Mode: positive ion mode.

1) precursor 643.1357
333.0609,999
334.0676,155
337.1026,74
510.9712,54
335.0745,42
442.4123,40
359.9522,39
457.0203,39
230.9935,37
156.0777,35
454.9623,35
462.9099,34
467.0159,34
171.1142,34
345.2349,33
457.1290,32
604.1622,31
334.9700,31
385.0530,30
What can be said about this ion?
Composition C24H28N8NaO8S2+; not identified further. tR 233 s.

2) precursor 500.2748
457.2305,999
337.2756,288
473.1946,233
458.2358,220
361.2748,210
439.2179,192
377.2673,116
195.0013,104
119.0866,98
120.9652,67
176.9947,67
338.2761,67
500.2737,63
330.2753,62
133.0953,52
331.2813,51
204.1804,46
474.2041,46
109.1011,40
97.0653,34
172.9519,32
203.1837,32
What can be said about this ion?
Likely formula C23H44NO7P ([M+Na]+, ion C23H44NNaO7P+). Class: Glycerophospholipids. tR 378 s.
Peaks: m/z 330.2753 C20H37NNaO+ | m/z 377.2673 C21H38NaO4+ | m/z 457.2305 C21H39NaO7P+ loss of C2H5N | m/z 500.2737 precursor

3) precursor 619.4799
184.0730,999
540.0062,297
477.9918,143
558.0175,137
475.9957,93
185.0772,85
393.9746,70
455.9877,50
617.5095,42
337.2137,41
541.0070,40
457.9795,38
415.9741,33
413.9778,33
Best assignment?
SM 28:1;O2, C33H67N2O6P, [M+H]+; sphingomyelin by its class-specific fragments. Only the total of carbons and double bonds is known. tR 469 s.
Peaks: m/z 184.0730 C5H15NO4P+

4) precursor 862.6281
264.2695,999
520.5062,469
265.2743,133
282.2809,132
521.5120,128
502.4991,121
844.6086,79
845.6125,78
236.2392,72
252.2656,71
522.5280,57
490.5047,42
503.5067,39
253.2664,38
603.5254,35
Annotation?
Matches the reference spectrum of Hex2Cer 18:1;O2/16:0: C46H87NO13, ion [M+H]+. Double-bond positions are not determined. (dihexosylceramide). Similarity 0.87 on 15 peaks. tR 576 s.
Peaks: m/z 264.2695 C18H34N+ | m/z 502.4991 C34H64NO+

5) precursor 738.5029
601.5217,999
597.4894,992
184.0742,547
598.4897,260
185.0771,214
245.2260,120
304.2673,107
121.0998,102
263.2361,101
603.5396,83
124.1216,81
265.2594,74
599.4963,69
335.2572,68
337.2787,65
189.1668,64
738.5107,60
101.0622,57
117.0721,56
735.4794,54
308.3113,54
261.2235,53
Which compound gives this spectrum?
Composition C41H73NO8P+; not identified further. Class: Glycerophospholipids. tR 579 s.
Peaks: m/z 184.0742 C5H15NO4P+ | m/z 245.2260 C18H29+ | m/z 263.2361 C18H31O+ | m/z 335.2572 C21H35O3+ | m/z 597.4894 C39H65O4+ | m/z 601.5217 C39H69O4+ | m/z 738.5107 precursor

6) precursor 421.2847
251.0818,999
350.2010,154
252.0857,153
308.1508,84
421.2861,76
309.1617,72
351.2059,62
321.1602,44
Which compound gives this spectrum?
Likely formula C27H36N2O2 ([M+H]+, ion C27H37N2O2+). Class: Anthracenes. tR 581 s.
Peaks: m/z 251.0818 C15H11N2O2+ | m/z 321.1602 C20H21N2O2+ | m/z 421.2861 precursor
Structure candidates for C27H36N2O2 [M+H]+, most likely first: 1-(2-ethylhexylamino)-4-(pentylamino)anthracene-9,10-dione, CCCCCNc1ccc(NCC(CC)CCCC)c2c1C(=O)c1ccccc1C2=O 0.10 | CCCCCCCCNc1ccc(NCCCCC)c2c1C(=O)c1ccccc1C2=O (in silico) 0.09 | CCCCC(CC)CNc1ccc(NCCC(C)C)c2c1C(=O)c1ccccc1C2=O 0.09 | something else 0.72

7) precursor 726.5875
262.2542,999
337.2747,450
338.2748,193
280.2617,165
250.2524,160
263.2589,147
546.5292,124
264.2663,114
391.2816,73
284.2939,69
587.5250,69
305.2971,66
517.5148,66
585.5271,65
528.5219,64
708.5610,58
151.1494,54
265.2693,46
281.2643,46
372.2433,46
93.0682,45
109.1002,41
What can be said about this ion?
Likely formula C42H79NO8 ([M+H]+, ion C42H80NO8+). Class: Sphingolipids. tR 599 s.
Peaks: m/z 109.1002 C8H13+ | m/z 250.2524 C17H32N+ | m/z 262.2542 C18H32N+ | m/z 284.2939 C18H38NO+ | m/z 337.2747 C21H37O3+ | m/z 587.5250 C35H71O6+

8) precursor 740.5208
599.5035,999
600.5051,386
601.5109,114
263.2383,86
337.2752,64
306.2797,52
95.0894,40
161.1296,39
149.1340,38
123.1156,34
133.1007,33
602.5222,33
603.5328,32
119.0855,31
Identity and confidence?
PE 36:4, C41H74NO8P, [M+H]+; phosphatidylethanolamine by its class-specific fragments. Only the total of carbons and double bonds is known. tR 727 s.
Peaks: m/z 306.2797 C20H36NO+ | m/z 337.2752 C21H37O3+ | m/z 599.5035 C39H67O4+

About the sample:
Organism or sample type: Homo sapiens
Instrument: maXis
Extract: methanol-water (4:1)
Clinical group: healthy
Material: breast milk
Method: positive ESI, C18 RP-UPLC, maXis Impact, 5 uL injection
